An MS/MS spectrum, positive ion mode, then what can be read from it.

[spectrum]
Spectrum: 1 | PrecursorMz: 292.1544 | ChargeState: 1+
86.096	6%,
107.049	14% = C7H7O+,
131.049	6% = C9H7O+,
133.065	30% = C9H9O+,
137.059	3%,
145.065	5% = C10H9O+,
178.077	4%,
193.101	7% = C15H13+,
196.088	4%,
206.073	5%,
211.075	37% = C14H11O2+,
211.110	8%,
221.096	11% = C16H13O+,
224.083	15% = C15H12O2+•,
239.106	100% = C16H15O2+,
257.116	14% = C16H17O3+
Assignment: Ion formula C16H22NO4+; adduct and structure open. Retention time: 4.1 min.

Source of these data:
Sample origin: Mus musculus
Instrument: Q Exactive
Study: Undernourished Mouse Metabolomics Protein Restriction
